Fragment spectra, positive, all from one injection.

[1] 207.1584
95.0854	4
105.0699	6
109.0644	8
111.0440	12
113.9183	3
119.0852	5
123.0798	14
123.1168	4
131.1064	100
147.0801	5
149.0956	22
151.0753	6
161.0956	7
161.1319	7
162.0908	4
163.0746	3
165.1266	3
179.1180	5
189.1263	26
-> C10H23O4+; most likely C10H22O4 as [M+H]+. No structure assigned. Class: Organooxygen compounds. Estimated probability 0.92. Observed at 2.3 min.
Peak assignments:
  131.1064: C7H15O2+ (C3H8O2 lost)
  123.1168: C9H15+ (CH8O4 lost)
  123.0798: C8H11O+ (C2H12O3 lost)
  119.0852: C9H11+ (CH12O4 lost)
  109.0644: C7H9O+ (C3H14O3 lost)
  105.0699: C8H9+ (C2H14O4 lost)
  95.0854: C7H11+ (C3H12O4 lost)

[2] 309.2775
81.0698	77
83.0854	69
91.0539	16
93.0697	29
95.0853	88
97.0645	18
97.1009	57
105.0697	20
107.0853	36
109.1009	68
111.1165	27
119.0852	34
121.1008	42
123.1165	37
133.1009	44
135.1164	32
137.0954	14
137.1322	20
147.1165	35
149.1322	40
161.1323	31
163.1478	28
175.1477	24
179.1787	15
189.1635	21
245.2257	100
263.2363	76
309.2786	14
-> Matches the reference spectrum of FA 18:2 ethyl ester: C20H36O2, ion [M+H]+. Compound class: fatty acid ester. Observed at 6.4 min.
Peak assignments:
  309.2786: C20H37O2+ precursor
  263.2363: C18H31O+ (C2H6O lost)
  245.2257: C18H29+ (C2H8O2 lost)
  179.1787: C13H23+ (C7H14O2 lost)
  163.1478: C12H19+ (C8H18O2 lost)
  161.1323: C12H17+ (C8H20O2 lost)
  149.1322: C11H17+ (C9H20O2 lost)
  147.1165: C11H15+ (C9H22O2 lost)
  137.1322: C10H17+ (C10H20O2 lost)
  135.1164: C10H15+ (C10H22O2 lost)
  133.1009: C10H13+ (C10H24O2 lost)
  123.1165: C9H15+ (C11H22O2 lost)
  121.1008: C9H13+ (C11H24O2 lost)
  119.0852: C9H11+ (C11H26O2 lost)
  111.1165: C8H15+ (C12H22O2 lost)
  109.1009: C8H13+
  107.0853: C8H11+
  105.0697: C8H9+
  97.1009: C7H13+
  97.0645: C6H9O+
  95.0853: C7H11+
  93.0697: C7H9+
  91.0539: C7H7+
  83.0854: C6H11+
  81.0698: C6H9+

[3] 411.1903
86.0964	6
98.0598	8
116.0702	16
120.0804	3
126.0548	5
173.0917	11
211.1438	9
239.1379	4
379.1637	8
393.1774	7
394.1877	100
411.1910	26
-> C23H27N2O5+; most likely C23H26N2O5 as [M+H]+. No structure assigned. Estimated probability 0.99. Observed at 2.1 min.
Chance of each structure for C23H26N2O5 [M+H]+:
  28% Brucine N-oxide, COc1cc2c(cc1OC)C13CC[N+]4([O-])CC5=CCOC6CC(=O)N2C1C6C5CC34
  10% isobrucine N-oxide, COc1cc2c(cc1OC)C13CC[N+]4([O-])CC(=CCO)C(CC14)C1=CCC(=O)N2C13
  4% COc1cc2c(cc1OC)[N+]1([O-])C(=O)CC3OCC=C4CN5CCC26C5CC4C3C61
  58% something else
Peak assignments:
  411.1910: C23H27N2O5+ precursor
  394.1877: C23H26N2O4+•
  379.1637: C22H23N2O4+ (CH4O lost)
  239.1379: C12H19N2O3+ (C11H8O2 lost)
  211.1438: C11H19N2O2+
  173.0917: C7H13N2O3+
  126.0548: C6H8NO2+
  116.0702: C5H10NO2+
  98.0598: C5H8NO+
  86.0964: C5H12N+

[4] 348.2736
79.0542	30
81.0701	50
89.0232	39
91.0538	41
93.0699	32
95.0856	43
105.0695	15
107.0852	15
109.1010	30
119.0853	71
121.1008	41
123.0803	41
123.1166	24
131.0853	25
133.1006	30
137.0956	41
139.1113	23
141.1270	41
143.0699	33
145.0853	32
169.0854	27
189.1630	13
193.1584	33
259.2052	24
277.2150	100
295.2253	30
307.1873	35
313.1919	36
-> C18H38NO5+; most likely C18H34O5 as [M+NH4]+. No structure assigned. Estimated probability 0.91. Observed at 5.9 min.
Peak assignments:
  295.2253: C18H31O3+ (2 H2O + NH3 lost)
  277.2150: C18H29O2+ (H9NO3 lost)
  259.2052: C18H27O+ (H11NO4 lost)
  189.1630: C14H21+ (C4H17NO5 lost)
  169.0854: C9H13O3+ (C9H25NO2 lost)
  145.0853: C7H13O3+
  143.0699: C7H11O3+
  141.1270: C9H17O+
  139.1113: C9H15O+
  137.0956: C9H13O+
  133.1006: C10H13+
  131.0853: C10H11+
  123.1166: C9H15+
  123.0803: C8H11O+
  121.1008: C9H13+
  119.0853: C9H11+
  109.1010: C8H13+
  107.0852: C8H11+
  105.0695: C8H9+
  95.0856: C7H11+
  93.0699: C7H9+
  91.0538: C7H7+
  89.0232: C3H5O3+
  81.0701: C6H9+
  79.0542: C6H7+

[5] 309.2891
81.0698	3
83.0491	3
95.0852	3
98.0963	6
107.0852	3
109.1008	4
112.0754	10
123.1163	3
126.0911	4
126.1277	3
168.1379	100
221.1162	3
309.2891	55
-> C19H37N2O+; most likely C19H36N2O as [M+H]+. No structure assigned. Estimated probability 0.95. Observed at 6.3 min.
Peak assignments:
  309.2891: C19H37N2O+ precursor
  168.1379: C10H18NO+ (C9H19N lost)
  112.0754: C6H10NO+ (C13H27N lost)
  109.1008: C8H13+
  98.0963: C6H12N+

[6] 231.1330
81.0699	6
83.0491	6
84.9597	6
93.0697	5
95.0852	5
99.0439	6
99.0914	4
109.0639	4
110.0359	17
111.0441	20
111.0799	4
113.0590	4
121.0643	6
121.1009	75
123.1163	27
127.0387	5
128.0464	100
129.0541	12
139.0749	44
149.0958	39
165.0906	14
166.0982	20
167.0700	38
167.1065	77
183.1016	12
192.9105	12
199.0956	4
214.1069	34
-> C10H19N2O4+; most likely C10H15NO4 as [M+NH4]+. No structure assigned. Estimated probability 0.93. Observed at 2.9 min.
Peak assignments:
  214.1069: C10H16NO4+ (NH3 lost)
  167.0700: C9H11O3+ (CH8N2O lost)
  139.0749: C8H11O2+ (C2H8N2O2 lost)
  129.0541: C6H9O3+ (C4H10N2O lost)
  127.0387: C6H7O3+ (C4H12N2O lost)
  123.1163: C9H15+ (CH4N2O4 lost)
  121.1009: C9H13+ (CH6N2O4 lost)
  121.0643: C8H9O+ (C2H10N2O3 lost)
  111.0799: C7H11O+ (C3H8N2O3 lost)
  111.0441: C6H7O2+ (C4H12N2O2 lost)
  110.0359: C6H6O2+•
  99.0914: C5H11N2+ (C5H8O4 lost)
  99.0439: C5H7O2+ (C5H12N2O2 lost)
  95.0852: C7H11+ (C3H8N2O4 lost)
  93.0697: C7H9+ (C3H10N2O4 lost)
  83.0491: C5H7O+ (C5H12N2O3 lost)
  81.0699: C6H9+ (C4H10N2O4 lost)

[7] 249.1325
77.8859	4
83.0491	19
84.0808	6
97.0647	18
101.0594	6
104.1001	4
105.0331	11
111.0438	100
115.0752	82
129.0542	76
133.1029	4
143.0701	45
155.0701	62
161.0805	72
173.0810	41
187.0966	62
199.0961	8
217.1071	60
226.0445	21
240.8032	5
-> C11H21O6+; most likely C11H20O6 as [M+H]+. No structure assigned. Estimated probability 0.99. Observed at 2.4 min.
Chance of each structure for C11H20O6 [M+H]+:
  13% 6-O-[2-(2-hydroxyethoxy)ethyl] 1-O-methyl hexanedioate, COC(=O)CCCCC(=O)OCCOCCO (in silico)
  4% O=C(O)CCCCCC(=O)OCCOCCO (in silico)
  83% something else
Peak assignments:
  217.1071: C10H17O5+ (CH4O lost)
  199.0961: C10H15O4+ (CH6O2 lost)
  187.0966: C9H15O4+ (C2H6O2 lost)
  173.0810: C8H13O4+ (C3H8O2 lost)
  161.0805: C7H13O4+ (C4H8O2 lost)
  155.0701: C8H11O3+ (C3H10O3 lost)
  143.0701: C7H11O3+ (C4H10O3 lost)
  129.0542: C6H9O3+ (C5H12O3 lost)
  115.0752: C6H11O2+ (C5H10O4 lost)
  111.0438: C6H7O2+ (C5H14O4 lost)
  105.0331: C7H5O+ (C4H16O5 lost)
  101.0594: C5H9O2+ (C6H12O4 lost)
  97.0647: C6H9O+ (C5H12O5 lost)
  83.0491: C5H7O+ (C6H14O5 lost)

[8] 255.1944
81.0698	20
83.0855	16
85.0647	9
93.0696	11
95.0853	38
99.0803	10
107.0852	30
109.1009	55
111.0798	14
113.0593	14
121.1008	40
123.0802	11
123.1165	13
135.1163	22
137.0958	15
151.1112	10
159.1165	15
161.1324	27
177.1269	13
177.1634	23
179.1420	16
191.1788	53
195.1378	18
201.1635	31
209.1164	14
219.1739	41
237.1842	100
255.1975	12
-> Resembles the [M+H]+ spectrum of FA 18:2;O (m/z 297.2424); the precursor differs by -C3H6. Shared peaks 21, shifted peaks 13. Formula C15H26O3, [M+H]+. The link is tentative. Observed at 4.2 min.
Peak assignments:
  255.1975: C15H27O3+ precursor
  237.1842: C15H25O2+ (H2O lost)
  219.1739: C15H23O+ (2 H2O lost)
  201.1635: C15H21+ (3 H2O lost)
  195.1378: C12H19O2+ (C3H8O lost)
  191.1788: C14H23+ (CH2O2 + H2O lost)
  179.1420: C12H19O+ (C3H8O2 lost)
  177.1634: C13H21+ (C2H6O3 lost)
  161.1324: C12H17+ (C3H10O3 lost)
  159.1165: C12H15+ (C3H12O3 lost)
  151.1112: C10H15O+ (C5H12O2 lost)
  137.0958: C9H13O+ (C6H14O2 lost)
  135.1163: C10H15+ (C5H12O3 lost)
  123.1165: C9H15+ (C6H12O3 lost)
  123.0802: C8H11O+ (C7H16O2 lost)
  121.1008: C9H13+ (C6H14O3 lost)
  111.0798: C7H11O+ (C8H16O2 lost)
  109.1009: C8H13+ (C7H14O3 lost)
  107.0852: C8H11+ (C7H16O3 lost)
  99.0803: C6H11O+ (C9H16O2 lost)
  95.0853: C7H11+ (C8H16O3 lost)
  93.0696: C7H9+ (C8H18O3 lost)
  85.0647: C5H9O+ (C10H18O2 lost)
  83.0855: C6H11+ (C9H16O3 lost)
  81.0698: C6H9+ (C9H18O3 lost)

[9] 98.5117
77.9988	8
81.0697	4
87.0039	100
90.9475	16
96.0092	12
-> No annotation. Observed at 3.0 min.

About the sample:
Organism: Homo sapiens
Acquired on: Q Exactive
Study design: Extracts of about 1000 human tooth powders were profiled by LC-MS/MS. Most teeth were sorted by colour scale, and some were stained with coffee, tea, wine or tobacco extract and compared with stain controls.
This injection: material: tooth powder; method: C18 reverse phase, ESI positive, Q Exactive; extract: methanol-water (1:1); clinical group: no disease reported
Title: phase2 1000 teeth
Accession: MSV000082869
